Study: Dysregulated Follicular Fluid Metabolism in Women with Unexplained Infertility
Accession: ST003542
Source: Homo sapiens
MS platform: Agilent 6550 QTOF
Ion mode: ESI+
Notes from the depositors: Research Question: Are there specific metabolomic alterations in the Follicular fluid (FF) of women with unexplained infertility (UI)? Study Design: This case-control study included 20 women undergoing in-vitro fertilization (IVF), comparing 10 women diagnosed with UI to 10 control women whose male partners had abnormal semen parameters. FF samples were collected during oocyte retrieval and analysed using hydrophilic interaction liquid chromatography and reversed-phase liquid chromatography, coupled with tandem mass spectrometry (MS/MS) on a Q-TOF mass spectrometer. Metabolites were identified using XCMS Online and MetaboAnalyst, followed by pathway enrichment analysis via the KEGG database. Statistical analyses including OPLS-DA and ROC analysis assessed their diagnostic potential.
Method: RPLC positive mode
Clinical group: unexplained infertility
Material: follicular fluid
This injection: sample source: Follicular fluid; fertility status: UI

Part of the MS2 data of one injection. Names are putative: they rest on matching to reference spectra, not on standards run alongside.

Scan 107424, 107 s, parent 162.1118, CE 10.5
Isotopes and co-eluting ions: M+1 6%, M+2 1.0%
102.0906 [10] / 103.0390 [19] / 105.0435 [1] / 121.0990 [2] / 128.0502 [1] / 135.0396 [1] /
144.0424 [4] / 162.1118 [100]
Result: Ion formula C7H16NO3+; adduct and structure open. Class: Organonitrogen compounds. (p = 1.00).
Assigned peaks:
  162.1118 precursor
  103.0390 C4H7O3+
  102.0906 C5H12NO+

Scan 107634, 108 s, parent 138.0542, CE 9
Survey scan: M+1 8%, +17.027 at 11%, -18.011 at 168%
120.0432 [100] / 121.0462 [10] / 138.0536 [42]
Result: Ion formula C7H8NO2+; adduct and structure open. (p = 1.00).
Assigned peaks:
  138.0536 precursor
  120.0432 C7H6NO+

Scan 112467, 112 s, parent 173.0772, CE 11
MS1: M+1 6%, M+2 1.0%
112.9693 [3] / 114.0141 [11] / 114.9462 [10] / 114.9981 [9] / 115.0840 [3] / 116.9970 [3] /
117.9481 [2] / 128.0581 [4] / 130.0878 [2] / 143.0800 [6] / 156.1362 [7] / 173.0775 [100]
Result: Unassigned.

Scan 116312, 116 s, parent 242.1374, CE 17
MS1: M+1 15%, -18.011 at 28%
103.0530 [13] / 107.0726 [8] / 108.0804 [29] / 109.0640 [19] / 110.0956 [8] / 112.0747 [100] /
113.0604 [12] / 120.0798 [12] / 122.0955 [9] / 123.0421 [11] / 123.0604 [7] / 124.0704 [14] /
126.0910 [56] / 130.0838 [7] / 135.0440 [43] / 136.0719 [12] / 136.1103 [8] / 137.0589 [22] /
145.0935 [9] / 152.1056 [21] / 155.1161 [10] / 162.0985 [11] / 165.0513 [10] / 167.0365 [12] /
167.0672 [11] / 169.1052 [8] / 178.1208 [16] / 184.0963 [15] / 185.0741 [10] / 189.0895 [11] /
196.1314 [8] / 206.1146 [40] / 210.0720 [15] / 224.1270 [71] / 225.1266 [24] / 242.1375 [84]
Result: Ion C12H20NO4+, likely [M+H]+ of C12H19NO4; structure open. (p = 0.84).
Assigned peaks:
  242.1375 precursor
  224.1270 C12H18NO3+
  196.1314 C11H18NO2+
  189.0895 C12H13O2+
  184.0963 C9H14NO3+
  178.1208 C11H16NO+
  152.1056 C9H14NO+
  137.0589 C8H9O2+
  136.1103 C9H14N+
  126.0910 C7H12NO+
  122.0955 C8H12N+
  120.0798 C8H10N+
  112.0747 C6H10NO+
  110.0956 C7H12N+
  109.0640 C7H9O+
  108.0804 C7H10N+
  103.0530 C8H7+

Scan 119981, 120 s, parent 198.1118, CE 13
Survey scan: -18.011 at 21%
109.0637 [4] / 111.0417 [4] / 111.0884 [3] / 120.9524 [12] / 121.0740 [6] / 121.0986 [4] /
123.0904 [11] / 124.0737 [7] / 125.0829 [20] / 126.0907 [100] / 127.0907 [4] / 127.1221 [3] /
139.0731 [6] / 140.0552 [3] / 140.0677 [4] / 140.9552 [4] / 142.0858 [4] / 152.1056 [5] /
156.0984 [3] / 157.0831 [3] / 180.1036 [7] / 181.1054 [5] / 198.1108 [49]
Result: Ion formula C10H16NO3+; adduct and structure open. (p = 0.95).
Assigned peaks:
  198.1108 precursor
  152.1056 C9H14NO+
  142.0858 C7H12NO2+
  126.0907 C7H12NO+

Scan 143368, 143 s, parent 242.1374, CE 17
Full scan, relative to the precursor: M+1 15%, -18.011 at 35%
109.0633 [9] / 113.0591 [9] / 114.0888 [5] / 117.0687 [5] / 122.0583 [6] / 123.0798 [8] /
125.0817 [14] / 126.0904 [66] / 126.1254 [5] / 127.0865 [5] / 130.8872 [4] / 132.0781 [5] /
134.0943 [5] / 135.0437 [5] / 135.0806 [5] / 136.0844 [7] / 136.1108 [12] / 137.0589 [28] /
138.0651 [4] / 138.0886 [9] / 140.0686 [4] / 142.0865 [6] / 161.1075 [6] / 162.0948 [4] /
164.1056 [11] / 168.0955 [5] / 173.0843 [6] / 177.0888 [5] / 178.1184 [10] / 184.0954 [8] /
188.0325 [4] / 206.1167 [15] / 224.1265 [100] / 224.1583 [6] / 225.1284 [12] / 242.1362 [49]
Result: Ion C12H20NO4+, likely [M+H]+ of C12H19NO4; structure open. (p = 0.92).
Assigned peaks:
  242.1362 precursor
  224.1265 C12H18NO3+
  206.1167 C12H16NO2+
  184.0954 C9H14NO3+
  164.1056 C10H14NO+
  137.0589 C8H9O2+
  136.1108 C9H14N+
  135.0806 C9H11O+
  126.0904 C7H12NO+
  123.0798 C8H11O+
  122.0583 C7H8NO+
  117.0687 C9H9+
  113.0591 C6H9O2+
  109.0633 C7H9O+

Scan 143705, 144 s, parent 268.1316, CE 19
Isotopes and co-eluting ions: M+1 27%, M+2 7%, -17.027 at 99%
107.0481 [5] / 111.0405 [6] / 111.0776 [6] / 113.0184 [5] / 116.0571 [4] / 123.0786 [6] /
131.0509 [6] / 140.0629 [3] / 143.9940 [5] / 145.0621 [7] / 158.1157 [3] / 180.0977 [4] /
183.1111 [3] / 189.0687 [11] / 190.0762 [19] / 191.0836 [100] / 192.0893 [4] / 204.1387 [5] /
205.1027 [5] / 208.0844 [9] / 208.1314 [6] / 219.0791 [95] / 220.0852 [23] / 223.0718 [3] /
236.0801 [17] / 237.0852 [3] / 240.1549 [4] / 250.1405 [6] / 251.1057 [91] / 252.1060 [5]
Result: Ion formula C17H18NO2+; adduct and structure open. (p = 0.99).
Assigned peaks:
  251.1057 C17H15O2+
  219.0791 C16H11O+
  191.0836 C15H11+
  190.0762 C15H10+•
  189.0687 C15H9+
  107.0481 C7H7O+

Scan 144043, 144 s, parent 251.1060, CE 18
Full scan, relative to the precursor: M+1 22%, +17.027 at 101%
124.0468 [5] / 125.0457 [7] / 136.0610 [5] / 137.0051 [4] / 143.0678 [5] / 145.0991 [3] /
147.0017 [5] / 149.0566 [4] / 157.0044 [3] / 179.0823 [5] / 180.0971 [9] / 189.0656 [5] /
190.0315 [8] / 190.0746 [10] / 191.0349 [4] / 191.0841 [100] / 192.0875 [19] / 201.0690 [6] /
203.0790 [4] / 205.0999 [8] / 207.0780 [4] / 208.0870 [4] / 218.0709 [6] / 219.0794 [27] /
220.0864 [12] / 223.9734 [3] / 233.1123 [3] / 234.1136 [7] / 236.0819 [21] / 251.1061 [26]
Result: Ion formula C17H15O2+; adduct and structure open. (p = 0.90).
Assigned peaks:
  251.1061 precursor
  236.0819 C16H12O2+•
  220.0864 C16H12O+•
  219.0794 C16H11O+
  205.0999 C16H13+
  201.0690 C16H9+
  191.0841 C15H11+

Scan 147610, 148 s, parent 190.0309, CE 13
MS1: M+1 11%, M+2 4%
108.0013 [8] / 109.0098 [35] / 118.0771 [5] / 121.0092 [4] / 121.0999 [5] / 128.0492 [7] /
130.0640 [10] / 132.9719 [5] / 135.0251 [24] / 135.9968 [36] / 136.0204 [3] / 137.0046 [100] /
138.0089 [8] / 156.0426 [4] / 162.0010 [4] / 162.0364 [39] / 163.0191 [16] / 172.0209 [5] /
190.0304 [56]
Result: Ion formula C10H8NOS+; adduct and structure open. (p = 0.99).
Assigned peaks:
  190.0304 precursor
  172.0209 C10H6NS+
  162.0364 C9H8NS+
  156.0426 C10H6NO+
  137.0046 C7H5OS+
  135.9968 C7H4OS+•
  135.0251 C8H7S+
  130.0640 C9H8N+
  128.0492 C9H6N+
  121.0092 C7H5S+
  109.0098 C6H5S+
Ranked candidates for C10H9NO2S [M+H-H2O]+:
  2-(2-cyanoethylsulfanyl)benzoic acid, N#CCCSc1ccccc1C(=O)O 0.09
  2-(1-cyanoethylsulfanyl)benzoic acid, CC(C#N)Sc1ccccc1C(=O)O 0.03
  other 0.88

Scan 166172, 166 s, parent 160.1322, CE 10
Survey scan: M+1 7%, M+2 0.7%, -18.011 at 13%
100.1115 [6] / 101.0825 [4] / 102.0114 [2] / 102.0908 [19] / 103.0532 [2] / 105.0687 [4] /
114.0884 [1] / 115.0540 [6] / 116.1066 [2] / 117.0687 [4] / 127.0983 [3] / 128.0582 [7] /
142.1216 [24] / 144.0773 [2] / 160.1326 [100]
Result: Ion formula C8H18NO2+; adduct and structure open. May be an in-source fragment. (p = 0.97).
Assigned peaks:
  160.1326 precursor
  142.1216 C8H16NO+
  116.1066 C6H14NO+
  102.0908 C5H12NO+
  100.1115 C6H14N+

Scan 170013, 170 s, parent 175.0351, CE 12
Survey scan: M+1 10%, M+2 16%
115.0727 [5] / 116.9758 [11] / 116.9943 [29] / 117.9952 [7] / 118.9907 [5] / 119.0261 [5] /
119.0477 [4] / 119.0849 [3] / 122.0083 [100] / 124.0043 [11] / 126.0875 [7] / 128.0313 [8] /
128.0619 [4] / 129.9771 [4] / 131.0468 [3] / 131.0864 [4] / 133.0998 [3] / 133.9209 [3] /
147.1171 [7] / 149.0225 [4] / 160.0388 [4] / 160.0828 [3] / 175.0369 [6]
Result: Unknown.

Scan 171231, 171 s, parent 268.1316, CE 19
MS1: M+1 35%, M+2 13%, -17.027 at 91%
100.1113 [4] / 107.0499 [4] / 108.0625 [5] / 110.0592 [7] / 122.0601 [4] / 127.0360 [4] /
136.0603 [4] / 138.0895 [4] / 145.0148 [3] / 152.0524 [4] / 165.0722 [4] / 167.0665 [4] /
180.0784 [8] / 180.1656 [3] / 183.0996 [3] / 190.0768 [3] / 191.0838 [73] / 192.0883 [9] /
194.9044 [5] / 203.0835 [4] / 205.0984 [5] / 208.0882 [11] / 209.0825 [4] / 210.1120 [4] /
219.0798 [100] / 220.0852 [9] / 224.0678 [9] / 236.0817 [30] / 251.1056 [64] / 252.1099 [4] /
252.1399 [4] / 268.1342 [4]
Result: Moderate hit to 1-methoxy-5,6,6a,7-tetrahydro-4H-dibenzo[de,g]quinolin-2-ol, COc1c(O)cc2c3c1-c1ccccc1CC3NCC2; C17H17NO2 as [M+H]+. The formula is firmer than the structure.
Assigned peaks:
  268.1342 precursor
  251.1056 C17H15O2+
  236.0817 C16H12O2+•
  219.0798 C16H11O+
  191.0838 C15H11+
